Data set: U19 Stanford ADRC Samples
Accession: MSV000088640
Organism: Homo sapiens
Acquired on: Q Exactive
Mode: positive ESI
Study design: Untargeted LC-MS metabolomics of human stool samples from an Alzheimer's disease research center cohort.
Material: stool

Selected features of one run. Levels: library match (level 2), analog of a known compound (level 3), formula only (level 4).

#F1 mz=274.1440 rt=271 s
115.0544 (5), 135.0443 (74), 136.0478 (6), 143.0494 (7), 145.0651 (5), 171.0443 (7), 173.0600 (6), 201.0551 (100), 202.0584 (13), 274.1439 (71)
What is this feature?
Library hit: Piperlonguminine; C16H19NO3; [M+H]+; CC(C)CNC(=O)C=CC=Cc1ccc2c(c1)OCO2.
Fragment ions: 115.0544 C9H7+ (loss of C7H13NO3); 135.0443 C8H7O2+ (loss of C8H13NO); 143.0494 C10H7O+ (loss of C6H13NO2); 145.0651 C10H9O+ (loss of C6H11NO2); 171.0443 C11H7O2+ (loss of C5H13NO); 173.0600 C11H9O2+ from *C=CC=Cc1ccc2c(c1)OCO2; 201.0551 C12H9O3+ from *C(=O)C=CC=Cc1ccc2c(c1)OCO2; 274.1439 C16H20NO3+ (precursor)

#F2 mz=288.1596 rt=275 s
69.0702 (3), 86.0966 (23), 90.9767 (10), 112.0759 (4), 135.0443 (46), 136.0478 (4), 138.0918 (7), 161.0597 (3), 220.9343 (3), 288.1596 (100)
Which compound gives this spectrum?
Tentative: Piperanine (C17H21NO3, [M+H]+), O=C(C=CCCc1ccc2c(c1)OCO2)N1CCCCC1, or a close isomer.
Fragment ions: 69.0702 C5H9+; 86.0966 C5H12N+; 112.0759 C6H10NO+ (loss of C11H12O2); 135.0443 C8H7O2+ (loss of C9H15NO); 138.0918 C8H12NO+ (loss of C9H10O2); 161.0597 C10H9O2+ (loss of C7H13NO); 288.1596 C17H22NO3+ (precursor)

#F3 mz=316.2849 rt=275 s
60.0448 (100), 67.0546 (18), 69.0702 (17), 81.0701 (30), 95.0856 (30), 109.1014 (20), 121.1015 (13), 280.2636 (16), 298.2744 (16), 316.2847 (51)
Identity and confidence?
Ion formula C18H38NO3+; adduct and structure open.
Fragment ions: 60.0448 C2H6NO+; 67.0546 C5H7+; 69.0702 C5H9+; 81.0701 C6H9+; 95.0856 C7H11+; 109.1014 C8H13+; 121.1015 C9H13+ (loss of C9H25NO3); 280.2636 C18H34NO+ (loss of 2 H2O); 298.2744 C18H36NO2+ (loss of H2O); 316.2847 C18H38NO3+ (precursor)

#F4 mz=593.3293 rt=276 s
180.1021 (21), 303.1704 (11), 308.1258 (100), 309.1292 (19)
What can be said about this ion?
No annotation.

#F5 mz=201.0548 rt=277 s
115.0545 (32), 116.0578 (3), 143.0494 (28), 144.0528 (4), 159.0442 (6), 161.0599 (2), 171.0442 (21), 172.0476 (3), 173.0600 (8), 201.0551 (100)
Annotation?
Ion formula C12H9O3+; adduct and structure open.
Fragment ions: 115.0545 C9H7+ (loss of C3H2O3); 143.0494 C10H7O+ (loss of C2H2O2); 159.0442 C10H7O2+ (loss of C2H2O); 171.0442 C11H7O2+ (loss of CH2O); 173.0600 C11H9O2+ (loss of CO); 201.0551 C12H9O3+ (precursor)

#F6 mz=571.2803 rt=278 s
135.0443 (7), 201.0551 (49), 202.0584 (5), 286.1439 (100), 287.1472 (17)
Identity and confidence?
Ion formula C34H39N2O6+; adduct and structure open. Likely class: Benzodioxoles.
Fragment ions: 135.0443 C8H7O2+; 201.0551 C12H9O3+; 286.1439 C17H20NO3+

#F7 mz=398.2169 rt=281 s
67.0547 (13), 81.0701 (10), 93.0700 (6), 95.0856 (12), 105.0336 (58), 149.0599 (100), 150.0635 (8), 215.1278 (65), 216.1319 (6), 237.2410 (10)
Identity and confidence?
Ion C20H32NO7+, likely [M+NH4]+ of C20H28O7; structure open.
Fragment ions: 67.0547 C5H7+; 81.0701 C6H9+; 93.0700 C7H9+; 95.0856 C7H11+; 105.0336 C7H5O+; 149.0599 C9H9O2+; 215.1278 C11H19O4+ (loss of C9H13NO3)
Possible structures for C20H28O7 [M+NH4]+ (probability): O=C(O)CCCCCCCC(=O)OCCOCCOC(=O)c1ccccc1 (in silico): 20%; not listed: 80%

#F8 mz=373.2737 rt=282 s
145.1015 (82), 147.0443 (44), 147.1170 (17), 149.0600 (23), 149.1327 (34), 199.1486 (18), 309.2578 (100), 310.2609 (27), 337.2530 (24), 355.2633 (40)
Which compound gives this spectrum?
Ion formula C24H37O3+; adduct and structure open.
Fragment ions: 145.1015 C11H13+; 147.0443 C9H7O2+; 147.1170 C11H15+; 149.0600 C9H9O2+; 149.1327 C11H17+; 199.1486 C15H19+ (loss of C9H18O3); 309.2578 C23H33+ (loss of CH2O2 + H2O); 337.2530 C24H33O+ (loss of 2 H2O); 355.2633 C24H35O2+ (loss of H2O)

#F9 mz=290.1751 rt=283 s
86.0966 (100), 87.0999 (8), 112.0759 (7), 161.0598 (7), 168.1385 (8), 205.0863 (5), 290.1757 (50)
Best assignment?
Neutral formula C17H23NO3 ([M+H]+); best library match Tetrahydropiperine, SMILES O=C(CCCCc1ccc2c(c1)OCO2)N1CCCCC1. Stereochemistry is not determined.
Fragment ions: 86.0966 C5H12N+ from *N1CCCCC1; 112.0759 C6H10NO+ from *C(=O)N1CCCCC1; 161.0598 C10H9O2+ (loss of C7H15NO); 168.1385 C10H18NO+ from *CCCCC(=O)N1CCCCC1; 205.0863 C12H13O3+ from *C(=O)CCCCc1ccc2c(c1)OCO2; 290.1757 C17H24NO3+ (precursor)

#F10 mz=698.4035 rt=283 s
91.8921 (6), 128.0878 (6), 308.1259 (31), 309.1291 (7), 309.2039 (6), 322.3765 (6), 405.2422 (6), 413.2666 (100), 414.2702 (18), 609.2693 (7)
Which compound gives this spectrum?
No confident match or formula.

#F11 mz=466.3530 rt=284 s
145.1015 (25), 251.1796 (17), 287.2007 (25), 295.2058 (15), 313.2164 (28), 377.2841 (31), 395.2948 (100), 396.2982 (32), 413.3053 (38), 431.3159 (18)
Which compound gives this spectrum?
Ion C27H48NO5+, likely [M+NH4]+ of C27H44O5; structure open. Likely class: Steroids and steroid derivatives.
Fragment ions: 145.1015 C11H13+; 251.1796 C19H23+; 377.2841 C27H37O+ (loss of H11NO4); 395.2948 C27H39O2+ (loss of H9NO3); 413.3053 C27H41O3+ (loss of 2 H2O + NH3); 431.3159 C27H43O4+ (loss of H2O + NH3)
Possible structures for C27H44O5 [M+NH4]+ (probability): 3alpha,12alpha-Dihydroxy-7-oxo-5beta-cholestan-26-oic acid, CC(CCCC(C)C1CCC2C3C(=O)CC4CC(O)CCC4(C)C3CC(O)C12C)C(=O)O: 15%; CC1(C)CCC(C(C)(O)C2CCC3(O)C4=CCC5CC(O)C(O)CC5(C)C4CCC23C)O1: 4%; not listed: 81%

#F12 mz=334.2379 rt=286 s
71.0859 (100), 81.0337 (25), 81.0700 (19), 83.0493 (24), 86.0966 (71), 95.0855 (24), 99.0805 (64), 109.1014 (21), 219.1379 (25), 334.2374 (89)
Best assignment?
Tentative composition C20H32NO3+.
Fragment ions: 71.0859 C5H11+; 81.0337 C5H5O+; 81.0700 C6H9+; 83.0493 C5H7O+; 95.0855 C7H11+; 99.0805 C6H11O+; 109.1014 C8H13+; 219.1379 C14H19O2+ (loss of C6H13NO); 334.2374 C20H32NO3+ (precursor)

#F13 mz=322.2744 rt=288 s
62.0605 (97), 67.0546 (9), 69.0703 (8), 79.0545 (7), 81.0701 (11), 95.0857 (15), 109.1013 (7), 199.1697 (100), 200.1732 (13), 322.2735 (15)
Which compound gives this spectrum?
Level 3: NAE 18:3 | C20H35NO2 | [M+H]+. The chain is known only by its carbons and double bonds.
Fragment ions: 62.0605 C2H8NO+; 67.0546 C5H7+; 69.0703 C5H9+; 79.0545 C6H7+; 81.0701 C6H9+; 95.0857 C7H11+; 109.1013 C8H13+; 199.1697 C12H23O2+ (loss of C8H13N); 322.2735 C20H36NO2+ (precursor)

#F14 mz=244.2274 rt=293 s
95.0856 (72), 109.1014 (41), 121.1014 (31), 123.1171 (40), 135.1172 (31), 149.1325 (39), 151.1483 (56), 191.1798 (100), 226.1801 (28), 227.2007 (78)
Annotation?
Ion formula C14H30NO2+; adduct and structure open.
Fragment ions: 95.0856 C7H11+ (loss of C7H19NO2); 109.1014 C8H13+ (loss of C6H17NO2); 121.1014 C9H13+ (loss of C5H17NO2); 123.1171 C9H15+ (loss of C5H15NO2); 149.1325 C11H17+ (loss of C3H13NO2); 151.1483 C11H19+ (loss of C3H11NO2); 191.1798 C14H23+ (loss of 2 H2O + NH3); 227.2007 C14H27O2+ (loss of NH3)

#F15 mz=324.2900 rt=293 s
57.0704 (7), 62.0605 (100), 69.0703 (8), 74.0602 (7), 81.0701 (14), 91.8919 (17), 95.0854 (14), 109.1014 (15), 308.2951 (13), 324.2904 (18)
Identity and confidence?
NAE 18:2, C20H37NO2, [M+H]+; N-acylethanolamine by its class-specific fragments. Double-bond position and branching are not determined.
Fragment ions: 57.0704 C4H9+; 62.0605 C2H8NO+; 69.0703 C5H9+; 74.0602 C3H8NO+; 81.0701 C6H9+; 95.0854 C7H11+; 109.1014 C8H13+; 324.2904 C20H38NO2+ (precursor)

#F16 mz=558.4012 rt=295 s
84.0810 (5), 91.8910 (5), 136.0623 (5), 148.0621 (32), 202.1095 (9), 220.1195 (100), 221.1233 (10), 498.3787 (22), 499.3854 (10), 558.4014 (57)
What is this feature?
No confident match or formula.

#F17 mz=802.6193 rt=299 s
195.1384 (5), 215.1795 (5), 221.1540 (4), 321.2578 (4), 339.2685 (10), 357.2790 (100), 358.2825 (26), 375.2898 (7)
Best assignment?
Ion formula C48H84NO8+; adduct and structure open. Another ion of the same compound would help confirm this.
Fragment ions: 195.1384 C12H19O2+; 215.1795 C16H23+; 221.1540 C14H21O2+; 321.2578 C24H33+; 339.2685 C24H35O+; 357.2790 C24H37O2+; 375.2898 C24H39O3+

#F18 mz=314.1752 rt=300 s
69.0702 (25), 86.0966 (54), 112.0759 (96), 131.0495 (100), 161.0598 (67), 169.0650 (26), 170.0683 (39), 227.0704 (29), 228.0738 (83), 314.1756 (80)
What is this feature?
Ion formula C19H24NO3+; adduct and structure open. Likely class: Benzodioxoles.
Fragment ions: 69.0702 C5H9+; 86.0966 C5H12N+; 112.0759 C6H10NO+; 131.0495 C9H7O+ (loss of C10H17NO2); 161.0598 C10H9O2+ (loss of C9H15NO); 169.0650 C12H9O+ (loss of C7H15NO2); 227.0704 C14H11O3+ (loss of C5H13N); 314.1756 C19H24NO3+ (precursor)

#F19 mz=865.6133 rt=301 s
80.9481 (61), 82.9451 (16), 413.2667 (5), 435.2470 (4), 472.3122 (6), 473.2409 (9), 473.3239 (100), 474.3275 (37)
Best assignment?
Unknown.

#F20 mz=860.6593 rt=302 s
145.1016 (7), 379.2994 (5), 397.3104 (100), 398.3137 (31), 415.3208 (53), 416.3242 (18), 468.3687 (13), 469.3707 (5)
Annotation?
No annotation.

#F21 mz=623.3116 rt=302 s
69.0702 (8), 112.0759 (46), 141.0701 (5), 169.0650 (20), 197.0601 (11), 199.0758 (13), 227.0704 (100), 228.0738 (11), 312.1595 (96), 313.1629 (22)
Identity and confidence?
Ion formula C38H43N2O6+; adduct and structure open.
Fragment ions: 69.0702 C5H9+; 112.0759 C6H10NO+; 141.0701 C11H9+; 169.0650 C12H9O+; 197.0601 C13H9O2+; 199.0758 C13H11O2+; 227.0704 C14H11O3+; 312.1595 C19H22NO3+

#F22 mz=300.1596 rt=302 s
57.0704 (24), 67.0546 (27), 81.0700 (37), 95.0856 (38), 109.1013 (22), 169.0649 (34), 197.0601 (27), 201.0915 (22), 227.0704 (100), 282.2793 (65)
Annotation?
Ion formula C18H22NO3+; adduct and structure open. Likely class: Benzodioxoles.
Fragment ions: 57.0704 C4H9+; 67.0546 C5H7+; 81.0700 C6H9+; 95.0856 C7H11+; 109.1013 C8H13+ (loss of C10H9NO3); 169.0649 C12H9O+ (loss of C6H13NO2); 197.0601 C13H9O2+ (loss of C5H13NO); 201.0915 C13H13O2+ (loss of C5H9NO); 227.0704 C14H11O3+ (loss of C4H11N)

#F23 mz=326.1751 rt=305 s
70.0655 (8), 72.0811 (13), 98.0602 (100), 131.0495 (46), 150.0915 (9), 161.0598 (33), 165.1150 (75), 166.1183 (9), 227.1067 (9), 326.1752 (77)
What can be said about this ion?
Ion formula C20H24NO3+; adduct and structure open.
Fragment ions: 70.0655 C4H8N+; 72.0811 C4H10N+; 98.0602 C5H8NO+; 131.0495 C9H7O+ (loss of C11H17NO2); 150.0915 C9H12NO+ (loss of C11H12O2); 161.0598 C10H9O2+ (loss of C10H15NO); 165.1150 C10H15NO+•; 227.1067 C15H15O2+ (loss of C5H9NO); 326.1752 C20H24NO3+ (precursor)

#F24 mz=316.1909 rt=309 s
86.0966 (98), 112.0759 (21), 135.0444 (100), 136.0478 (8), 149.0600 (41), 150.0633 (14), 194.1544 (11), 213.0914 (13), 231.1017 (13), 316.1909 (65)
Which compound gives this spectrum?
[M+H]+ of C19H25NO3. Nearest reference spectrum piperettine, C(C=Cc1ccc2c(c1)OCO2)CCCC(=O)N1CCCCC1; the fit is partial, so an isomer is as likely.
Fragment ions: 86.0966 C5H12N+; 112.0759 C6H10NO+; 135.0444 C8H7O2+ (loss of C11H19NO); 194.1544 C12H20NO+ (loss of C7H6O2); 213.0914 C14H13O2+ (loss of C5H13NO); 231.1017 C14H15O3+ (loss of C5H11N); 316.1909 C19H26NO3+ (precursor)

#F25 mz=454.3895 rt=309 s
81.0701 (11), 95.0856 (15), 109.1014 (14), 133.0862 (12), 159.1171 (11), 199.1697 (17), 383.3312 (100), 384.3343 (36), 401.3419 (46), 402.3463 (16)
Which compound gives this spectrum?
[M+NH4]+ of C27H48O4: 5beta-cholestane-3alpha,7alpha,12alpha,26-tetrol, CC(CO)CCCC(C)C1CCC2C3C(O)CC4CC(O)CCC4(C)C3CC(O)C12C, or an isomer much like it. Likely class: Steroids and steroid derivatives.
Fragment ions: 81.0701 C6H9+; 95.0856 C7H11+; 109.1014 C8H13+; 159.1171 C12H15+; 199.1697 C12H23O2+; 383.3312 C27H43O+ (loss of H9NO3); 401.3419 C27H45O2+ (loss of 2 H2O + NH3)
Possible structures for C27H48O4 [M+NH4]+ (probability): 5beta-cholestane-3alpha,7alpha,12alpha,26-tetrol, CC(CO)CCCC(C)C1CCC2C3C(O)CC4CC(O)CCC4(C)C3CC(O)C12C: 41%; 5beta-Cholestane-3alpha,7alpha,12alpha,23-tetrol, CC(C)CC(O)CC(C)C1CCC2C3C(O)CC4CC(O)CCC4(C)C3CC(O)C12C: 5%; Cholestane-3,7,12,25-tetrol, CC(CCCC(C)(C)O)C1CCC2C3C(O)CC4CC(O)CCC4(C)C3CC(O)C12C: 4%; 5alpha-Cholestane-3alpha,7alpha,16alpha,26-tetrol, CC(CO)CCCC(C)C1C(O)CC2C3C(O)CC4CC(O)CCC4(C)C3CCC21C: 4%; 5beta-cholestane-3alpha,7alpha,12alpha,24-tetrol, CC(C)C(O)CCC(C)C1CCC2C3C(O)CC4CC(O)CCC4(C)C3CC(O)C12C: 3%; not listed: 43%

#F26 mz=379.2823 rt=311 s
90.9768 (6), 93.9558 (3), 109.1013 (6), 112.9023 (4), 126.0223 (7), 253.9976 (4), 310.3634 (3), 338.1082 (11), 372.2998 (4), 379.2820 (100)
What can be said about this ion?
No annotation.

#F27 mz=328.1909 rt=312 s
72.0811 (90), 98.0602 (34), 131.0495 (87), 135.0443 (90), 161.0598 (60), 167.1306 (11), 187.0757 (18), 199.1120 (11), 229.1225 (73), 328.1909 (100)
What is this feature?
Ion formula C20H26NO3+; adduct and structure open.
Fragment ions: 72.0811 C4H10N+; 98.0602 C5H8NO+; 131.0495 C9H7O+ (loss of C11H19NO2); 135.0443 C8H7O2+ (loss of C12H19NO); 161.0598 C10H9O2+ (loss of C10H17NO); 187.0757 C12H11O2+ (loss of C8H15NO); 199.1120 C14H15O+ (loss of C6H11NO2); 229.1225 C15H17O2+ (loss of C5H9NO); 328.1909 C20H26NO3+ (precursor)

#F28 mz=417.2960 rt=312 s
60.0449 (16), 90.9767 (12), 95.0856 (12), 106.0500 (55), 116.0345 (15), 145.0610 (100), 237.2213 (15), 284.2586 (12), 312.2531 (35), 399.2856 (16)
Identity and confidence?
Ion C21H41N2O6+, likely [M+H]+ of C21H40N2O6; structure open. Likely class: Carboxylic acids and derivatives.
Fragment ions: 60.0449 C2H6NO+; 95.0856 C7H11+; 106.0500 C3H8NO3+; 116.0345 C4H6NO3+; 145.0610 C5H9N2O3+; 237.2213 C16H29O+ (loss of C5H12N2O5); 284.2586 C17H34NO2+ (loss of C4H7NO4); 312.2531 C18H34NO3+ (loss of C3H7NO3); 399.2856 C21H39N2O5+ (loss of H2O)
Possible structures for C21H40N2O6 [M+H]+ (probability): CCCCCCCCCCCCCC(O)CC(=O)NCC(=O)NC(CO)C(=O)O (in silico): 15%; CC(C)CCCCCCCCCCC(O)CC(=O)NCC(=O)NC(CO)C(=O)O (in silico): 6%; not listed: 79%

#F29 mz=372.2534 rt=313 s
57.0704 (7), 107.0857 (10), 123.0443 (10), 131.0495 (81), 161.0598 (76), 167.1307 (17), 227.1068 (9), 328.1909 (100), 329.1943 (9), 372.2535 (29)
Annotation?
Ion C23H34NO3+, likely [M+H]+ of C23H33NO3; structure open.
Fragment ions: 57.0704 C4H9+; 107.0857 C8H11+; 123.0443 C7H7O2+; 131.0495 C9H7O+; 161.0598 C10H9O2+; 227.1068 C15H15O2+ (loss of C8H19NO); 328.1909 C20H26NO3+ (loss of C3H8); 372.2535 C23H34NO3+ (precursor)
Possible structures for C23H33NO3 [M+H]+ (probability): CC(C)CNC(=O)C=CC=CCCCCCCC=Cc1ccc(O)c(O)c1 (in silico): 12%; CC(C)CNC(=O)C=CCCCCCCCC=Cc1ccc2c(c1)OCO2: 4%; O=C(C=CCCCCCCCCC=Cc1ccc(O)c(O)c1)N1CCCC1 (in silico): 3%; not listed: 81%

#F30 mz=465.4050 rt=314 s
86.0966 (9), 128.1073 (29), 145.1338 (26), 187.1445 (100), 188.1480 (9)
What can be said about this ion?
Best formula C28H52N2O3 as [M+H]+; not identified further.
Fragment ions: 86.0966 C5H12N+; 128.1073 C7H14NO+; 145.1338 C7H17N2O+; 187.1445 C9H19N2O2+

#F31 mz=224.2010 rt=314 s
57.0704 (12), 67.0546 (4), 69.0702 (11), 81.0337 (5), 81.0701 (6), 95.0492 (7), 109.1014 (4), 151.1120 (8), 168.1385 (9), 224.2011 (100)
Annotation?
Level 2: Pellitorine | C14H25NO | [M+H]+ | CCCCCC=CC=CC(=O)NCC(C)C Regioisomers cannot be ruled out by MS2.
Fragment ions: 57.0704 C4H9+ (loss of C10H17NO); 67.0546 C5H7+ (loss of C9H19NO); 69.0702 C5H9+ (loss of C9H17NO); 81.0337 C5H5O+ (loss of C9H21N); 81.0701 C6H9+ (loss of C8H17NO); 95.0492 C6H7O+ (loss of C8H19N); 109.1014 C8H13+ (loss of C6H13NO); 151.1120 C10H15O+ from *C(=O)C=CC=CCCCCC; 168.1385 C10H18NO+ (loss of C4H8); 224.2011 C14H26NO+ (precursor)

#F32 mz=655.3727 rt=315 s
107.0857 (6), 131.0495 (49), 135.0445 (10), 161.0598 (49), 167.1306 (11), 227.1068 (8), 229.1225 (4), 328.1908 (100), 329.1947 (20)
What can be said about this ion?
Ion formula C40H51N2O6+; adduct and structure open.
Fragment ions: 107.0857 C8H11+; 131.0495 C9H7O+; 135.0445 C8H7O2+; 161.0598 C10H9O2+; 227.1068 C15H15O2+; 229.1225 C15H17O2+; 328.1908 C20H26NO3+

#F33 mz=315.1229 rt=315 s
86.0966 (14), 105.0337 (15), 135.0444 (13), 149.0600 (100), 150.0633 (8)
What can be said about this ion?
No confident match or formula.

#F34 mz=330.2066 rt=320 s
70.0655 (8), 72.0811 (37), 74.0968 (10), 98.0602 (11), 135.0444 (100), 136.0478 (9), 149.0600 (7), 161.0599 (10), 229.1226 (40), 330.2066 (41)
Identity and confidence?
Ion formula C20H28NO3+; adduct and structure open.
Fragment ions: 70.0655 C4H8N+; 72.0811 C4H10N+; 74.0968 C4H12N+; 98.0602 C5H8NO+; 135.0444 C8H7O2+ (loss of C12H21NO); 149.0600 C9H9O2+ (loss of C11H19NO); 161.0599 C10H9O2+ (loss of C10H19NO); 229.1226 C15H17O2+ (loss of C5H11NO); 330.2066 C20H28NO3+ (precursor)

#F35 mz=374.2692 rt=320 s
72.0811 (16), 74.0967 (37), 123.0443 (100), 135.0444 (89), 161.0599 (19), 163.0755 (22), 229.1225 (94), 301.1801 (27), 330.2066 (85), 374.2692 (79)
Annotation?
Ion C23H36NO3+, likely [M+H]+ of C23H35NO3; structure open.
Fragment ions: 72.0811 C4H10N+; 74.0967 C4H12N+; 123.0443 C7H7O2+; 135.0444 C8H7O2+; 161.0599 C10H9O2+; 163.0755 C10H11O2+; 229.1225 C15H17O2+ (loss of C8H19NO); 301.1801 C19H25O3+ (loss of C4H11N); 330.2066 C20H28NO3+ (loss of C3H8); 374.2692 C23H36NO3+ (precursor)

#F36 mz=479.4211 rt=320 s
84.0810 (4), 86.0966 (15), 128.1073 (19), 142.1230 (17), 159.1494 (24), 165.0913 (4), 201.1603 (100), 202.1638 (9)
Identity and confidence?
Tentative composition C29H55N2O3+.
Fragment ions: 84.0810 C5H10N+; 86.0966 C5H12N+; 128.1073 C7H14NO+; 142.1230 C8H16NO+; 159.1494 C8H19N2O+; 165.0913 C10H13O2+; 201.1603 C10H21N2O2+

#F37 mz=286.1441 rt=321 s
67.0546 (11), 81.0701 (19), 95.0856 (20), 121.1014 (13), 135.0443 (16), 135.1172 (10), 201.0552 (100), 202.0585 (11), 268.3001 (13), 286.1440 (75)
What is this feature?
Ion formula C17H20NO3+; adduct and structure open. Likely class: Benzodioxoles. May be an in-source fragment.
Fragment ions: 67.0546 C5H7+; 81.0701 C6H9+; 95.0856 C7H11+ (loss of C10H9NO3); 121.1014 C9H13+ (loss of C8H7NO3); 135.0443 C8H7O2+ (loss of C9H13NO); 135.1172 C10H15+ (loss of C7H5NO3); 201.0552 C12H9O3+ (loss of C5H11N); 286.1440 C17H20NO3+ (precursor)

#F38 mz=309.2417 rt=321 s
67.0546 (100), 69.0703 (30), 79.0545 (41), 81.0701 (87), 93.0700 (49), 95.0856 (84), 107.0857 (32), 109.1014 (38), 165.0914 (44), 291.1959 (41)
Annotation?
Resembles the [M+H-H2O]+ spectrum of FA 18:2 (m/z 263.2369); the precursor differs by +CH2O2. 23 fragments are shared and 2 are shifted. That gives C19H33O3+. Treat the relationship as a lead only.
Fragment ions: 67.0546 C5H7+; 69.0703 C5H9+; 79.0545 C6H7+; 81.0701 C6H9+; 93.0700 C7H9+; 95.0856 C7H11+; 107.0857 C8H11+; 109.1014 C8H13+; 165.0914 C10H13O2+ (loss of C9H20O)
